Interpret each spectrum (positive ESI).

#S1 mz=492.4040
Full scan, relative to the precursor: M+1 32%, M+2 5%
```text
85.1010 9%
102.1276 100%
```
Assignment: Tentative composition C30H54NO4+. Observed at 16.3 min. CE 30.
Peaks: 85.1010: C6H13+

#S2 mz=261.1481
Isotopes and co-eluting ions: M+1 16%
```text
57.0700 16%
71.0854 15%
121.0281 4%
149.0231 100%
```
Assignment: Ion formula C16H21O3+; adduct and structure open. Class: Benzene and substituted derivatives. Observed at 16.3 min. CE 30.
Peaks: 57.0700: C4H9+; 71.0854: C5H11+; 149.0231: C8H5O3+

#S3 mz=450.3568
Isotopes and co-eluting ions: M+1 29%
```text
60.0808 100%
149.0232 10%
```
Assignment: Ion formula C27H48NO4+; adduct and structure open. Observed at 16.4 min. CE 30.
Peaks: 60.0808: C3H10N+; 149.0232: C8H5O3+

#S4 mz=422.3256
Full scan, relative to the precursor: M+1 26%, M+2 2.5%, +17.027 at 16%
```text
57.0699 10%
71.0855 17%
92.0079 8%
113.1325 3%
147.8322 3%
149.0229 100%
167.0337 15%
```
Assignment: C25H44NO4+; most likely C25H40O4 as [M+NH4]+. No structure assigned. Class: Benzene and substituted derivatives. Observed at 16.4 min. CE 30.
Peaks: 57.0699: C4H9+; 71.0855: C5H11+; 149.0229: C8H5O3+; 167.0337: C8H7O4+

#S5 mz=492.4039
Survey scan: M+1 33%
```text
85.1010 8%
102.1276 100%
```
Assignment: Tentative composition C30H54NO4+. Observed at 16.4 min. CE 30.
Peaks: 85.1010: C6H13+

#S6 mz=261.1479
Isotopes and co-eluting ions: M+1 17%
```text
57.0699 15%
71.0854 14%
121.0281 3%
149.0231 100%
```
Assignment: Ion formula C16H21O3+; adduct and structure open. Class: Benzene and substituted derivatives. Observed at 16.4 min. CE 30.
Peaks: 57.0699: C4H9+; 71.0854: C5H11+; 149.0231: C8H5O3+

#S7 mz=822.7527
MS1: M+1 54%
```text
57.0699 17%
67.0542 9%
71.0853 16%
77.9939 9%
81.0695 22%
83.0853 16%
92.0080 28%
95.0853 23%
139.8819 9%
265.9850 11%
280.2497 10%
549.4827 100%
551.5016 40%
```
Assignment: Level 3: TG 48:1 | C51H96O6 | [M+NH4]+. Sum composition; the individual chains are not resolved. Observed at 16.5 min. CE 30.
Peaks: 57.0699: C4H9+; 67.0542: C5H7+; 71.0853: C5H11+; 81.0695: C6H9+; 83.0853: C6H11+; 95.0853: C7H11+; 551.5016: C35H67O4+

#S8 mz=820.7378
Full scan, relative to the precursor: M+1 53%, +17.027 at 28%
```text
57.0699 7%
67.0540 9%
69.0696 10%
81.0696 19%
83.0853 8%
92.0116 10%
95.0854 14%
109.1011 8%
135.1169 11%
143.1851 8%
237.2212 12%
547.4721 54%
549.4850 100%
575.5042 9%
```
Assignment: Lipid: TG 48:2 (C51H94O6, [M+NH4]+). Sum composition; the individual chains are not resolved. Observed at 16.5 min. CE 30.
Peaks: 57.0699: C4H9+; 67.0540: C5H7+; 69.0696: C5H9+; 81.0696: C6H9+; 83.0853: C6H11+; 95.0854: C7H11+; 109.1011: C8H13+; 135.1169: C10H15+; 237.2212: C16H29O+; 547.4721: C35H63O4+; 549.4850: C35H65O4+; 575.5042: C37H67O4+

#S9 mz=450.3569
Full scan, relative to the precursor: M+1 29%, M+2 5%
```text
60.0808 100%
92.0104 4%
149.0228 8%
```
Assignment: Ion formula C27H48NO4+; adduct and structure open. Observed at 16.5 min. CE 30.
Peaks: 60.0808: C3H10N+; 149.0228: C8H5O3+

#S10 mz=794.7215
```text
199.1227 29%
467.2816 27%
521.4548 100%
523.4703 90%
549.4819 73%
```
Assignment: Tentative composition C49H96NO6+. Observed at 16.5 min. CE 30.
Peaks: 521.4548: C33H61O4+; 523.4703: C33H63O4+

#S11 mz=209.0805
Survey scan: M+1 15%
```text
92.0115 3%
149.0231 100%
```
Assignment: Ion formula C11H13O4+; adduct and structure open. Class: Benzene and substituted derivatives. Observed at 16.5 min. CE 30.
Peaks: 149.0231: C8H5O3+

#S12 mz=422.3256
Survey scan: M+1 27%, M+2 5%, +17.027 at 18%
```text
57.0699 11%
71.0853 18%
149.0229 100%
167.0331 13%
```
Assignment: C25H44NO4+; most likely C25H40O4 as [M+NH4]+. No structure assigned. Class: Benzene and substituted derivatives. Observed at 16.5 min. CE 30.
Peaks: 57.0699: C4H9+; 71.0853: C5H11+; 149.0229: C8H5O3+; 167.0331: C8H7O4+

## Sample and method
Species: Mus musculus
Instrument: Thermo Q Exactive Orbitrap
Treatment: iso-FA 16:0[D7] tracer
Genotype: Bckdha knockout
Cobalamin: 500 nM
Time: 96 h
Material: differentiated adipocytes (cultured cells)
Strain: 3T3-L1
Dose: 100 uM
Title: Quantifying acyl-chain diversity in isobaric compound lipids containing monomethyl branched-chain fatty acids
